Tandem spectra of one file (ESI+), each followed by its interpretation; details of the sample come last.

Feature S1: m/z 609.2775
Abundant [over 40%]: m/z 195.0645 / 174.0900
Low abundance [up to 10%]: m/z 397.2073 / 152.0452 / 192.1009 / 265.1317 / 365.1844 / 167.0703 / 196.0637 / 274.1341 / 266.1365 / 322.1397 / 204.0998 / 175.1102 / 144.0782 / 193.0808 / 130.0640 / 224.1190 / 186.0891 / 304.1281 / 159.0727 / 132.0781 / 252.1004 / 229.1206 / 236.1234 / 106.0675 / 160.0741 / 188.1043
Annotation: Tentative: Reserpine (C33H40N2O9, [M+H]+), COC(=O)C1C2CC3c4[nH]c5cc(OC)ccc5c4CCN3CC2CC(OC(=O)c2cc(OC)c(OC)c(OC)c2)C1OC, or a close isomer. Compound class: Yohimbine alkaloids. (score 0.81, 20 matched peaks). Observed at 7.3 min. CE 46.
Peak assignments: 160.0741 C10H10NO+ | 174.0900 C11H12NO+ | 192.1009 C11H14NO2+ | 195.0645 C10H11O4+ | 204.0998 C12H14NO2+ | 265.1317 C17H17N2O+ | 365.1844 C22H25N2O3+

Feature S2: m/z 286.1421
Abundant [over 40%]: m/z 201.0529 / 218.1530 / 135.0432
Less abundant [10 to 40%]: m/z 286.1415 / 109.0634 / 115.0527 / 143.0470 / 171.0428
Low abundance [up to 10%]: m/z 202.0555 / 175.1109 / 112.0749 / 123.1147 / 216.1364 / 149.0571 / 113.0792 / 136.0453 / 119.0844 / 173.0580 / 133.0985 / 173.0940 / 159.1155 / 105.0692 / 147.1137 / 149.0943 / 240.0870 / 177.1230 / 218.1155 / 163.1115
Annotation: Formula C17H19NO3, ion [M+H]+. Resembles Piperine (O1COc2cc(C=CC=CC(=O)N3CCCCC3)ccc21) but not peak for peak; possibly an isomer. Compound class: Alkaloids and derivatives. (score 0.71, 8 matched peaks). Observed at 7.7 min. CE 20.
Peak assignments: 112.0749 C6H10NO+ | 115.0527 C9H7+ | 135.0432 C8H7O2+ | 171.0428 C11H7O2+ | 173.0580 C11H9O2+ | 201.0529 C12H9O3+ (loss of C5H11N) | 286.1415 C17H20NO3+ (precursor)

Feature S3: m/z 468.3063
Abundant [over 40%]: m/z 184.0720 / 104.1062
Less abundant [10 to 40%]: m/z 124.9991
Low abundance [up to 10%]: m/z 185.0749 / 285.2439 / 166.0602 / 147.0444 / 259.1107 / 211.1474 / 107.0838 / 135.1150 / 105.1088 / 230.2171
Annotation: Fragments are those of a lysophosphatidylcholine. Mass fits LPC 14:0, C22H46NO7P, as [M+H]+. Branching and the place of the chain on the backbone are not determined. Observed at 7.8 min. CE 35.
Peak assignments: 104.1062 C5H14NO+ | 124.9991 C2H6O4P+ | 184.0720 C5H15NO4P+

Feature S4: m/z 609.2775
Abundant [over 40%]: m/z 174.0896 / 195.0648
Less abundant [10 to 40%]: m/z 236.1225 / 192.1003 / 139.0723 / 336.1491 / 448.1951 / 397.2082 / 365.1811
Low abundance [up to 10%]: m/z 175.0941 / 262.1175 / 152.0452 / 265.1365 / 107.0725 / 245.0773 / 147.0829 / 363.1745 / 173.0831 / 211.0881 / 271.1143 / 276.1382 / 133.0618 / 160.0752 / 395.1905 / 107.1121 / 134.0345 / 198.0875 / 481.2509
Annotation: Level 3: C33H40N2O9 | [M+H]+ | Reserpine or isomer | COC(=O)C1C2CC3c4[nH]c5cc(OC)ccc5c4CCN3CC2CC(OC(=O)c2cc(OC)c(OC)c(OC)c2)C1OC. Compound class: Alkaloids and derivatives / Yohimbine alkaloids. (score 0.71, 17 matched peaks). Observed at 8.0 min. CE 46.
Peak assignments: 160.0752 C10H10NO+ | 174.0896 C11H12NO+ | 192.1003 C11H14NO2+ | 195.0648 C10H11O4+ | 365.1811 C19H27NO6+• | 397.2082 C23H29N2O4+

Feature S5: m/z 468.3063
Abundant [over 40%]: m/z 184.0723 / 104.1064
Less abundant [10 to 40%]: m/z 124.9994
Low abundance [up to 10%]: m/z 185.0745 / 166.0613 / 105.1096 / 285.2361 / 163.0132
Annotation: Level 3: LPC 14:0 | C22H46NO7P | [M+H]+. Branching and the place of the chain on the backbone are not determined. Observed at 8.2 min. CE 35.
Peak assignments: 104.1064 C5H14NO+ | 124.9994 C2H6O4P+ | 166.0613 C5H13NO3P+ | 184.0723 C5H15NO4P+

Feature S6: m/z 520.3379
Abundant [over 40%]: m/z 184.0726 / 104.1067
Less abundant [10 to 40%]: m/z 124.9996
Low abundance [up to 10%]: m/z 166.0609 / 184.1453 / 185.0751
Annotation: [M+H]+ of LPC 18:2, C26H50NO7P (rule-based lipid annotation). The chain is known only by its carbons and double bonds. Observed at 8.6 min. CE 39.
Peak assignments: 104.1067 C5H14NO+ | 124.9996 C2H6O4P+ | 166.0609 C5H13NO3P+ | 184.0726 C5H15NO4P+

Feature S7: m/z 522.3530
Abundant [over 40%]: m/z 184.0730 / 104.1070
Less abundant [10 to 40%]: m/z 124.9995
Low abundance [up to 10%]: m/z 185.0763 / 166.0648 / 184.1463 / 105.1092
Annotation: LPC 18:1, C26H52NO7P, [M+H]+; lysophosphatidylcholine by its class-specific fragments. The chain is known only by its carbons and double bonds. Observed at 9.0 min. CE 39.
Peak assignments: 104.1070 C5H14NO+ | 124.9995 C2H6O4P+ | 184.0730 C5H15NO4P+

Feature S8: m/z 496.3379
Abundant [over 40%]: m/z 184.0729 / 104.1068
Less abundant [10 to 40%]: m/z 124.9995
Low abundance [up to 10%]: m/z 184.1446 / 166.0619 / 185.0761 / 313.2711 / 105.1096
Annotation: Lipid: LPC 16:0 (C24H50NO7P, [M+H]+). Observed at 9.1 min. CE 37.
Peak assignments: 104.1068 C5H14NO+ | 124.9995 C2H6O4P+ | 184.0729 C5H15NO4P+

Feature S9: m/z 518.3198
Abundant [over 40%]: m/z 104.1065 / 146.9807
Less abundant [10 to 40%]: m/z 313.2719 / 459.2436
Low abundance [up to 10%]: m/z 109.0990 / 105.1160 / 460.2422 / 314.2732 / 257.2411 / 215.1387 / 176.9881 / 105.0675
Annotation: Lipid LPC 16:0 (C24H50NO7P, [M+Na]+); chains and positions are not fixed. Confidence 0.93. Observed at 9.2 min. CE 39.
Peak assignments: 104.1065 C5H14NO+ | 146.9807 C2H5NaO4P+ | 313.2719 C19H37O3+ | 459.2436 C21H41NaO7P+ (loss of C3H9N)

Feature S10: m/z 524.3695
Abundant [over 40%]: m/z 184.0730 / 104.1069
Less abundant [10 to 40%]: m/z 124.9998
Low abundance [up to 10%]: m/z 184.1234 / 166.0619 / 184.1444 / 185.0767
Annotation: Level 3: LPC 18:0 | C26H54NO7P | [M+H]+. Branching and the place of the chain on the backbone are not determined. Observed at 9.7 min. CE 39.
Peak assignments: 104.1069 C5H14NO+ | 124.9998 C2H6O4P+ | 166.0619 C5H13NO3P+ | 184.0730 C5H15NO4P+

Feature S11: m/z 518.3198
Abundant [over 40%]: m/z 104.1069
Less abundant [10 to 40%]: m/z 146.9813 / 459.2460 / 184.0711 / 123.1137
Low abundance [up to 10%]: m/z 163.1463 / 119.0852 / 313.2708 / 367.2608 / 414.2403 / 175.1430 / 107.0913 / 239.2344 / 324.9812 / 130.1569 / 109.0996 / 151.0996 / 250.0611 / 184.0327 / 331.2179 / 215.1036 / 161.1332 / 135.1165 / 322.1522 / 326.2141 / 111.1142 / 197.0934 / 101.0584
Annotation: Lipid LPC 16:0 (C24H50NO7P, [M+Na]+); chains and positions are not fixed. Confidence 0.93. Observed at 9.7 min. CE 39.
Peak assignments: 104.1069 C5H14NO+ | 109.0996 C8H13+ | 119.0852 C9H11+ | 135.1165 C10H15+ | 146.9813 C2H5NaO4P+ | 163.1463 C12H19+ | 184.0711 C9H12O4+• | 313.2708 C19H37O3+ | 459.2460 C21H41NaO7P+ (loss of C3H9N)

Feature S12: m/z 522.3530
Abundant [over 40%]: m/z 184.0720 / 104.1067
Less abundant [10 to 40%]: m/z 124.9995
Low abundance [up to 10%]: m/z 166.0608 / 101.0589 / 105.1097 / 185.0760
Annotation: LPC 18:1, C26H52NO7P, [M+H]+; lysophosphatidylcholine by its class-specific fragments. Double-bond position and branching are not determined. Observed at 9.9 min. CE 39.
Peak assignments: 104.1067 C5H14NO+ | 124.9995 C2H6O4P+ | 166.0608 C5H13NO3P+ | 184.0720 C5H15NO4P+

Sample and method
Species: Homo sapiens
Acquired on: Agilent 6550 QTOF
Material: follicular fluid
Method: RPLC positive mode
Clinical group: unexplained infertility
Sample metadata: sample source: Follicular fluid; fertility status: UI
Study: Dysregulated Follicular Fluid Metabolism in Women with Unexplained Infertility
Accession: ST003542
